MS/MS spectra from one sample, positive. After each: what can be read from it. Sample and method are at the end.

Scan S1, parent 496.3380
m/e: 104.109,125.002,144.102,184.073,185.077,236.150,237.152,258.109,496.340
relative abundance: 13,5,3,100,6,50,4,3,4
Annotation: The ion is C24H51NO7P+. Class: Glycerophospholipids. It comes off at 362 s.
Peak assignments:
184.073: C5H15NO4P+
496.340: C24H51NO7P+ precursor

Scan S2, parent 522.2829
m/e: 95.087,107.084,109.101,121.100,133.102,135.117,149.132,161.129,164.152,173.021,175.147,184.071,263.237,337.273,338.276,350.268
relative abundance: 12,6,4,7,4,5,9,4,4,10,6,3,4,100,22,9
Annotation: The ion is C24H45NO9P+. Class: Glycerophospholipids. It comes off at 335 s.
Peak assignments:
109.101: C8H13+
135.117: C10H15+
149.132: C11H17+
173.021: C3H10O6P+
337.273: C21H37O3+
350.268: C21H36NO3+

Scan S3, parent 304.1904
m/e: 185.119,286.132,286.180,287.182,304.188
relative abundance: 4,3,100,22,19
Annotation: The ion is C18H26NO3+. It comes off at 194 s.
Peak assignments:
286.180: C18H24NO2+
304.188: C18H26NO3+ precursor

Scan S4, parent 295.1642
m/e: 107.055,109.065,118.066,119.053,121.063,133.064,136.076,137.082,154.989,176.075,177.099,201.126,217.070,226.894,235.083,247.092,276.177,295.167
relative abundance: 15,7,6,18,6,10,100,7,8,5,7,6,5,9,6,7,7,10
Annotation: Likely formula C15H22N2O4 ([M+H]+, ion C15H23N2O4+). Class: Carboxylic acids and derivatives. It comes off at 126 s.
Peak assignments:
109.065: C7H9O+
118.066: C8H8N+
133.064: C9H9O+
136.076: C8H10NO+
295.167: C15H23N2O4+ precursor
Chance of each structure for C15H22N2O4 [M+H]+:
H-Tyr-Leu-OH, CC(C)CC(NC(=O)C(N)Cc1ccc(O)cc1)C(=O)O: 4%
H-Tyr-Ile-OH, CCC(C)C(NC(=O)C(N)Cc1ccc(O)cc1)C(=O)O: 4%
H-Leu-Tyr-OH, CC(C)CC(N)C(=O)NC(Cc1ccc(O)cc1)C(=O)O: 3%
CC(C)CC(NC(=O)C(N)Cc1cccc(O)c1)C(=O)O (in silico): 3%
something else: 86%

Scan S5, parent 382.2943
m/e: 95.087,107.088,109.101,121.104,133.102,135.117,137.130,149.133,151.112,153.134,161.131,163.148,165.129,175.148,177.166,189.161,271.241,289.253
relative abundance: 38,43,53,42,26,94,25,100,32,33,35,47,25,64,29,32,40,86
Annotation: The ion is C22H40NO4+. It comes off at 297 s.
Peak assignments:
109.101: C8H13+
133.102: C10H13+
135.117: C10H15+
149.133: C11H17+
151.112: C10H15O+
163.148: C12H19+
165.129: C11H17O+
175.148: C13H19+
289.253: C20H33O+

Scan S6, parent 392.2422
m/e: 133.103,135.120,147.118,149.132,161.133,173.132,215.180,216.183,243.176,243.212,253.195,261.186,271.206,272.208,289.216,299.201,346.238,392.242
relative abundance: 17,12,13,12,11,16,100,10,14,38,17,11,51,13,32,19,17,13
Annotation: Likely formula C22H33NO5 ([M+H]+, ion C22H34NO5+). It comes off at 266 s.
Peak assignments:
147.118: C11H15+
149.132: C11H17+
161.133: C12H17+
173.132: C13H17+
215.180: C16H23+
243.176: C17H23O+
243.212: C18H27+
253.195: C19H25+
261.186: C17H25O2+
271.206: C19H27O+
289.216: C19H29O2+
299.201: C20H27O2+
346.238: C21H32NO3+
392.242: C22H34NO5+ precursor

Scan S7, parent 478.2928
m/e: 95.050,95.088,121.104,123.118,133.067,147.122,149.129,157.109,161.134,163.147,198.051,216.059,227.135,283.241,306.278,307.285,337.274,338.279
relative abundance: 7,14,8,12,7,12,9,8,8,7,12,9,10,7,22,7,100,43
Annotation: The ion is C23H45NO7P+. Class: Glycerophospholipids. It comes off at 347 s.
Peak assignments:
123.118: C9H15+
163.147: C12H19+
283.241: C21H31+
306.278: C20H36NO+
337.274: C21H37O3+

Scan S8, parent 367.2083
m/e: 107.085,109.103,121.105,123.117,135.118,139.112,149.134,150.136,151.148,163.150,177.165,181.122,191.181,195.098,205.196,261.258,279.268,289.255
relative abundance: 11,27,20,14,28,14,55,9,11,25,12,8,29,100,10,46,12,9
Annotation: The ion is C18H32NaO6+. It comes off at 358 s.
Peak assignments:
107.085: C8H11+
123.117: C9H15+
135.118: C10H15+
139.112: C9H15O+
149.134: C11H17+
151.148: C11H19+
181.122: C11H17O2+
191.181: C14H23+
195.098: C9H16NaO3+
205.196: C15H25+

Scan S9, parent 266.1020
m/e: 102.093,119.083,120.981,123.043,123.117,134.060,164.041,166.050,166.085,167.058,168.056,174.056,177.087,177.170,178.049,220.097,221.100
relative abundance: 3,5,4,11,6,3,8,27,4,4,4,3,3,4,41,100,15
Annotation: Likely formula C13H15NO5 ([M+H]+, ion C13H16NO5+). Class: Carboxylic acids and derivatives. It comes off at 188 s.
Peak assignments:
166.050: C8H8NO3+
178.049: C9H8NO3+
220.097: C12H14NO3+
Chance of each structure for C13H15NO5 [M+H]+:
CC(C)C(C(=O)O)N1Cc2c(O)cc(O)cc2C1=O (in silico): 13%
Meyeroguilline A, O=C(O)CCCCN1Cc2c(O)cc(O)cc2C1=O: 5%
CCCC(C(=O)O)N1Cc2c(O)cc(O)cc2C1=O (in silico): 4%
something else: 78%

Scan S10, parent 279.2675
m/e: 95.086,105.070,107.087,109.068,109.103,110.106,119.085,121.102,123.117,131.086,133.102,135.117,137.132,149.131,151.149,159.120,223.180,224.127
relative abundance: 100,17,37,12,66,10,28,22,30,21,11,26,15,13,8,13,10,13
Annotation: The ion is C19H35O+. It comes off at 359 s.
Peak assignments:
95.086: C7H11+
105.070: C8H9+
107.087: C8H11+
119.085: C9H11+
121.102: C9H13+
123.117: C9H15+
133.102: C10H13+
135.117: C10H15+
137.132: C10H17+
151.149: C11H19+

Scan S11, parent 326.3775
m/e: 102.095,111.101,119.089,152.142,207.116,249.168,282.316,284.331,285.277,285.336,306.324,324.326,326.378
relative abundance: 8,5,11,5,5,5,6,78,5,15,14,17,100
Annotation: The ion is C22H48N+. It comes off at 496 s.
Peak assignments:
282.316: C19H40N+
284.331: C19H42N+
326.378: C22H48N+ precursor

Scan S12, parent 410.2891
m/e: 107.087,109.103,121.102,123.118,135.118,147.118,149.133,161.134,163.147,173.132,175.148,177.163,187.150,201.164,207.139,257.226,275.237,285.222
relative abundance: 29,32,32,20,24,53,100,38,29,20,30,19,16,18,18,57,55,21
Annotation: The ion is C23H40NO5+. It comes off at 313 s.
Peak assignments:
121.102: C9H13+
135.118: C10H15+
147.118: C11H15+
149.133: C11H17+
161.134: C12H17+
173.132: C13H17+
175.148: C13H19+
177.163: C13H21+
201.164: C15H21+
207.139: C13H19O2+
257.226: C19H29+
275.237: C19H31O+
285.222: C20H29O+

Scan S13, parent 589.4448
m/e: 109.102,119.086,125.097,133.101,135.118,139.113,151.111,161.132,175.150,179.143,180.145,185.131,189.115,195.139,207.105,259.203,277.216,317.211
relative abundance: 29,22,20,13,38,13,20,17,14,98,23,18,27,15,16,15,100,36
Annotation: The ion is C36H61O6+. It comes off at 372 s.
Peak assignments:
109.102: C8H13+
119.086: C9H11+
125.097: C8H13O+
133.101: C10H13+
135.118: C10H15+
151.111: C10H15O+
161.132: C12H17+
179.143: C12H19O+
195.139: C12H19O2+
277.216: C18H29O2+
317.211: C20H29O3+

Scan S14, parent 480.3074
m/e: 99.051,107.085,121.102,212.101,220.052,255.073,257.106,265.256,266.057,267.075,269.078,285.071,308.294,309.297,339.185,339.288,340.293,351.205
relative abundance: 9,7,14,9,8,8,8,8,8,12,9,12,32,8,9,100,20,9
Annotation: The ion is C23H47NO7P+. Class: Glycerophospholipids. It comes off at 367 s.
Peak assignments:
107.085: C8H11+
121.102: C9H13+
269.078: C9H18O7P+
308.294: C20H38NO+
339.288: C21H39O3+

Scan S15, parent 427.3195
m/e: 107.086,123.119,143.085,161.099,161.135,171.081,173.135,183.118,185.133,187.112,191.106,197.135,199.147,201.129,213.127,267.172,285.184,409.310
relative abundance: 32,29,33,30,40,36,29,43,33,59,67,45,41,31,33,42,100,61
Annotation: The ion is C28H43O3+. Class: Steroids and steroid derivatives. It comes off at 441 s.
Peak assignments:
107.086: C8H11+
143.085: C11H11+
171.081: C12H11O+
183.118: C14H15+
185.133: C14H17+
187.112: C13H15O+
191.106: C12H15O2+
201.129: C14H17O+
213.127: C15H17O+
285.184: C19H25O2+
409.310: C28H41O2+

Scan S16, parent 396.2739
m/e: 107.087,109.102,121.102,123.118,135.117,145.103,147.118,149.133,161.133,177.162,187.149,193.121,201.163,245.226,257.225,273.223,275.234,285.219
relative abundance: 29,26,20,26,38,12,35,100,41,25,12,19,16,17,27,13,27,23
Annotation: The ion is C22H38NO5+. It comes off at 296 s.
Peak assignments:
109.102: C8H13+
121.102: C9H13+
123.118: C9H15+
135.117: C10H15+
147.118: C11H15+
149.133: C11H17+
161.133: C12H17+
187.149: C14H19+
201.163: C15H21+
245.226: C18H29+
273.223: C19H29O+

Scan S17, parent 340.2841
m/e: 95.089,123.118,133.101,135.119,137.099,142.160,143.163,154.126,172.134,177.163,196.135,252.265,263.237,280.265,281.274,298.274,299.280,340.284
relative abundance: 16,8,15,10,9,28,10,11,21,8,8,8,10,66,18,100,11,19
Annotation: The ion is C20H38NO3+. It comes off at 410 s.
Peak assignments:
133.101: C10H13+
142.160: C9H20N+
172.134: C9H18NO2+
177.163: C13H21+
196.135: C11H18NO2+
263.237: C18H31O+
280.265: C18H34NO+
298.274: C18H36NO2+
340.284: C20H38NO3+ precursor

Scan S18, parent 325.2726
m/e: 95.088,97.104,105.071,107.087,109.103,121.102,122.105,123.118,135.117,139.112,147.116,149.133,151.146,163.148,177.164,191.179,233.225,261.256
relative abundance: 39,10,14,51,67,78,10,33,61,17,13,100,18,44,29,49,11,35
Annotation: Likely formula C20H36O3 ([M+H]+, ion C20H37O3+). It comes off at 358 s.
Peak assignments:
105.071: C8H9+
121.102: C9H13+
135.117: C10H15+
139.112: C9H15O+
147.116: C11H15+
149.133: C11H17+
163.148: C12H19+
177.164: C13H21+
191.179: C14H23+

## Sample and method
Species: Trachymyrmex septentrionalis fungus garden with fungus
MS platform: maXis
Material: fungus garden
Extract: dichloromethane-methanol 2:1
Method: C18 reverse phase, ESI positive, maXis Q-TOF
Strain: JKS1884
Project: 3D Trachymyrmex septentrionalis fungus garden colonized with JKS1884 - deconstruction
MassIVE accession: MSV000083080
